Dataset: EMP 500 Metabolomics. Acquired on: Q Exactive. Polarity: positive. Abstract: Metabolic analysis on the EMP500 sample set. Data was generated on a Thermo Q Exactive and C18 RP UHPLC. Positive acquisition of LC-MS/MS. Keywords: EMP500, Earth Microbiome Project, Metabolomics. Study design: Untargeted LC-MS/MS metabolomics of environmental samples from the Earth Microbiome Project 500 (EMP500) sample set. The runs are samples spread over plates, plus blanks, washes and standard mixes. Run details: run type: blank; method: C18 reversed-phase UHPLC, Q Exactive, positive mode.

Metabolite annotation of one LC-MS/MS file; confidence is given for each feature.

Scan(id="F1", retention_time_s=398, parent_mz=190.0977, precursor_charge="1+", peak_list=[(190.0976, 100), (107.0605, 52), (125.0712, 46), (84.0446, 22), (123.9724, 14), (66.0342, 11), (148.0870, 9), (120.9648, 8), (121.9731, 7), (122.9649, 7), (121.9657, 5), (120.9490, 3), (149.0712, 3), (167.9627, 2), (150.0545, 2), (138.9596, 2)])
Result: Ion C10H12N3O+, likely [M+H]+ of C10H11N3O; structure open.
Chance of each structure for C10H11N3O [M+H]+: Cc1cc(C)n2c(=O)cc(C)nc2n1 (in silico) 0.20; not listed 0.80
Peaks: 66.0342 C4H4N+; 84.0446 C4H6NO+; 107.0605 C6H7N2+ loss of C4H5NO; 125.0712 C6H9N2O+ loss of C4H3N; 148.0870 C8H10N3+ loss of C2H2O; 149.0712 C8H9N2O+ loss of C2H3N; 190.0976 C10H12N3O+ (precursor)

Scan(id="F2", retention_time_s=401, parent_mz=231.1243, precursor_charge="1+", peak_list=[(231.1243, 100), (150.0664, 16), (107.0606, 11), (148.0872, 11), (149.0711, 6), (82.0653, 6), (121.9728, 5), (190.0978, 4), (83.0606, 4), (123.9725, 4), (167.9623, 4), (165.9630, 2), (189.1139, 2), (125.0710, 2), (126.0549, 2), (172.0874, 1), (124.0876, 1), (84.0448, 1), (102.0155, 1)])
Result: Ion C12H15N4O+, likely [M+H]+ of C12H14N4O; structure open.
Chance of each structure for C12H14N4O [M+H]+: Cc1cc(-n2c(C)nc(C)cc2=O)nc(C)n1 (in silico) 0.06; Cc1cc(N2N=C(C3CC3)CC2=O)nc(C)n1 0.04; not listed 0.90
Peaks: 82.0653 C5H8N+; 83.0606 C4H7N2+; 84.0448 C4H6NO+; 107.0606 C6H7N2+; 124.0876 C6H10N3+; 125.0710 C6H9N2O+; 148.0872 C8H10N3+ loss of C4H5NO; 149.0711 C8H9N2O+ loss of C4H6N2; 150.0664 C7H8N3O+ loss of C5H7N; 172.0874 C10H10N3+ loss of C2H5NO; 189.1139 C10H13N4+ loss of C2H2O; 190.0978 C10H12N3O+ loss of C2H3N; 231.1243 C12H15N4O+ (precursor)

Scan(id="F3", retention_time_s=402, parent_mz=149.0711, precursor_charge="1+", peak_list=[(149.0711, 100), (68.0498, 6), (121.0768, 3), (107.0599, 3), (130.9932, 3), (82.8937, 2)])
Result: Ion C8H9N2O+, likely [M+H]+ of C8H8N2O; structure open.
Chance of each structure for C8H8N2O [M+H]+: 1-(2-ethenylpyrimidin-4-yl)ethanone, C=Cc1nccc(C(C)=O)n1 0.30; 3,4-dihydro-1H-quinoxalin-2-one, O=C1CNc2ccccc2N1 0.19; 3-amino-4,5-bis(ethenyl)pyrrol-2-one, C=CC1=NC(=O)C(N)=C1C=C 0.06; not listed 0.45
Peaks: 68.0498 C4H6N+ loss of C4H3NO; 107.0599 C6H7N2+ loss of C2H2O; 121.0768 C7H9N2+ loss of CO; 149.0711 C8H9N2O+ (precursor)

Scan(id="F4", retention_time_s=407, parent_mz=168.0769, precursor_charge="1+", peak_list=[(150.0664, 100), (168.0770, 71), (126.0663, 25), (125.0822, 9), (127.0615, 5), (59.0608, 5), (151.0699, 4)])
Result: Ion C7H10N3O2+, likely [M+H]+ of C7H9N3O2; structure open.
Chance of each structure for C7H9N3O2 [M+H]+: N-(6-methoxypyrimidin-4-yl)acetamide, COc1cc(NC(C)=O)ncn1 0.06; CC(=O)c1c(N)nc(C)[nH]c1=O (in silico) 0.04; N-(2-methyl-6-oxo-1H-pyrimidin-4-yl)acetamide, CC(=O)Nc1cc(=O)[nH]c(C)n1 (in silico) 0.03; not listed 0.87
Peaks: 59.0608 C2H7N2+; 126.0663 C5H8N3O+ loss of C2H2O; 150.0664 C7H8N3O+ loss of H2O; 168.0770 C7H10N3O2+ (precursor)

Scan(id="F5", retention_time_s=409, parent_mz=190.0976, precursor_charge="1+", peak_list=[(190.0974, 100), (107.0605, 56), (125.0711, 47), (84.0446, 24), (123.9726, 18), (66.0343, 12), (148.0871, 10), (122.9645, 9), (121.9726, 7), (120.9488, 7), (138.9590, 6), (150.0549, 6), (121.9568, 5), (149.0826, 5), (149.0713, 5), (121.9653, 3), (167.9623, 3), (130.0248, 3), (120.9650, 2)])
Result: Ion C10H12N3O+, likely [M+H]+ of C10H11N3O; structure open.
Chance of each structure for C10H11N3O [M+H]+: Cc1cc(C)n2c(=O)cc(C)nc2n1 (in silico) 0.20; not listed 0.80
Peaks: 66.0343 C4H4N+; 84.0446 C4H6NO+; 107.0605 C6H7N2+ loss of C4H5NO; 125.0711 C6H9N2O+ loss of C4H3N; 148.0871 C8H10N3+ loss of C2H2O; 149.0713 C8H9N2O+ loss of C2H3N; 190.0974 C10H12N3O+ (precursor)
